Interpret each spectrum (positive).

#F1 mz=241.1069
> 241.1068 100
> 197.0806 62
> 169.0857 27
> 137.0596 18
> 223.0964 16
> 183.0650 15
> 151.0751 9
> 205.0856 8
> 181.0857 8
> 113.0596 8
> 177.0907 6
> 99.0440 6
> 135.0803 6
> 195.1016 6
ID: C12H17O5+; most likely C12H16O5 as [M+H]+. No structure assigned. RT = 3.5 min.
Peak assignments: 99.0440 C5H7O2+; 113.0596 C6H9O2+; 135.0803 C9H11O+; 137.0596 C8H9O2+; 151.0751 C9H11O2+ (C3H6O3 lost); 169.0857 C9H13O3+ (C3H4O2 lost); 177.0907 C11H13O2+ (CH2O2 + H2O lost); 181.0857 C10H13O3+ (C2H4O2 lost); 183.0650 C9H11O4+ (C3H6O lost); 195.1016 C11H15O3+ (CH2O2 lost); 197.0806 C10H13O4+ (C2H4O lost); 205.0856 C12H13O3+ (2 H2O lost); 223.0964 C12H15O4+ (H2O lost); 241.1068 precursor

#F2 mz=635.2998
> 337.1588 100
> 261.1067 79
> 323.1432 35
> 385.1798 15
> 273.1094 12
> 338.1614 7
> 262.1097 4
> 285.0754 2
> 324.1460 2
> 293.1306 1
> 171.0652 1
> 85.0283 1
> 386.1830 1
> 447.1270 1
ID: Unknown. RT = 3.4 min

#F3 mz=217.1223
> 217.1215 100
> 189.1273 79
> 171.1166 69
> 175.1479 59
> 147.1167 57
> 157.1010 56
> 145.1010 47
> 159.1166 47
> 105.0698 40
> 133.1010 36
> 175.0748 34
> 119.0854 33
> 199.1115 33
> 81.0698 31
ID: The ion is C14H17O2+. RT = 3.5 min.
Peak assignments: 81.0698 C6H9+; 105.0698 C8H9+; 119.0854 C9H11+ (C5H6O2 lost); 133.1010 C10H13+ (C4H4O2 lost); 145.1010 C11H13+ (C3H4O2 lost); 147.1167 C11H15+ (C3H2O2 lost); 157.1010 C12H13+ (C2H4O2 lost); 159.1166 C12H15+ (C2H2O2 lost); 171.1166 C13H15+ (CH2O2 lost); 175.0748 C11H11O2+ (C3H6 lost); 189.1273 C13H17O+ (CO lost); 199.1115 C14H15O+ (H2O lost); 217.1215 precursor

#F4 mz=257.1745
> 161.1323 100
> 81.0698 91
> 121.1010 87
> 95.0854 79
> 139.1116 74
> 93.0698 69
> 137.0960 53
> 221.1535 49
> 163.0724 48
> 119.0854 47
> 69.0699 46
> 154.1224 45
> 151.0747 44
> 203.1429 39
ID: The ion is C14H25O4+. RT = 3.5 min.
Peak assignments: 69.0699 C5H9+; 81.0698 C6H9+; 93.0698 C7H9+; 95.0854 C7H11+; 119.0854 C9H11+; 137.0960 C9H13O+; 139.1116 C9H15O+; 161.1323 C12H17+ (C2H8O4 lost); 203.1429 C14H19O+ (3 H2O lost); 221.1535 C14H21O2+ (2 H2O lost)

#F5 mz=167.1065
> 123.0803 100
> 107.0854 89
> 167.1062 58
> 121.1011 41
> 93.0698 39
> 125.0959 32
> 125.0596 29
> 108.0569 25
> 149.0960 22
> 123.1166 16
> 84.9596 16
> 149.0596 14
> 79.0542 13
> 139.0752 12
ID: The ion is C10H15O2+. RT = 3.4 min.
Peak assignments: 79.0542 C6H7+ (C4H8O2 lost); 93.0698 C7H9+ (C3H6O2 lost); 107.0854 C8H11+ (C2H4O2 lost); 108.0569 C7H8O+•; 123.0803 C8H11O+ (C2H4O lost); 123.1166 C9H15+ (CO2 lost); 125.0596 C7H9O2+ (C3H6 lost); 125.0959 C8H13O+ (C2H2O lost); 139.0752 C8H11O2+ (C2H4 lost); 149.0960 C10H13O+ (H2O lost); 167.1062 precursor

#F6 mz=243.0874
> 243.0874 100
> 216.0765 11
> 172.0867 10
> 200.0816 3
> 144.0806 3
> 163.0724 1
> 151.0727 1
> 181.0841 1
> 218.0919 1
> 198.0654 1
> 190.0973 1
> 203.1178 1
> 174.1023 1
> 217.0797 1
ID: Level 3: C12H10N4O2 | [M+H]+ | lumichrome or isomer | Cc1cc2nc3[nH]c(=O)[nH]c(=O)c3nc2cc1C. Compound class: Organoheterocyclic compounds > Pteridines and derivatives. RT = 3.4 min.
Peak assignments: 172.0867 C10H10N3+ (C2HNO2 lost); 198.0654 C11H8N3O+ (CH3NO lost); 200.0816 C11H10N3O+ (HNCO lost); 216.0765 C11H10N3O2+ (HCN lost); 243.0874 precursor

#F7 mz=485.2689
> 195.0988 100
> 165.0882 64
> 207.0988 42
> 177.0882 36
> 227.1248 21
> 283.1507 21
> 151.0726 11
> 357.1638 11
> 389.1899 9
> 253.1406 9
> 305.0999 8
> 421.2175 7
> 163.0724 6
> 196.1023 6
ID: No annotation. RT = 3.5 min

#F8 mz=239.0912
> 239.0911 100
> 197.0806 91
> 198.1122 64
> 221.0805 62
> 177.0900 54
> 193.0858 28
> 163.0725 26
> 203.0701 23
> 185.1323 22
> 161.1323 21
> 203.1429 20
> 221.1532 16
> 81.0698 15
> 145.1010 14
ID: The ion is C12H15O5+. RT = 3.4 min.
Peak assignments: 81.0698 C6H9+; 177.0900 C11H13O2+ (CH2O3 lost); 193.0858 C11H13O3+ (CH2O2 lost); 197.0806 C10H13O4+ (C2H2O lost); 203.0701 C12H11O3+ (2 H2O lost); 221.0805 C12H13O4+ (H2O lost); 239.0911 precursor

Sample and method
Sample origin: Alternaria
Acquired on: Q Exactive
Material: fungal culture extract
Time: 3 weeks
Extract: ethyl acetate
Method: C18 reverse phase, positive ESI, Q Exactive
Project: Chemical and Genetic Fungal Diversity
Tags: LCMS, ALTERNARIA
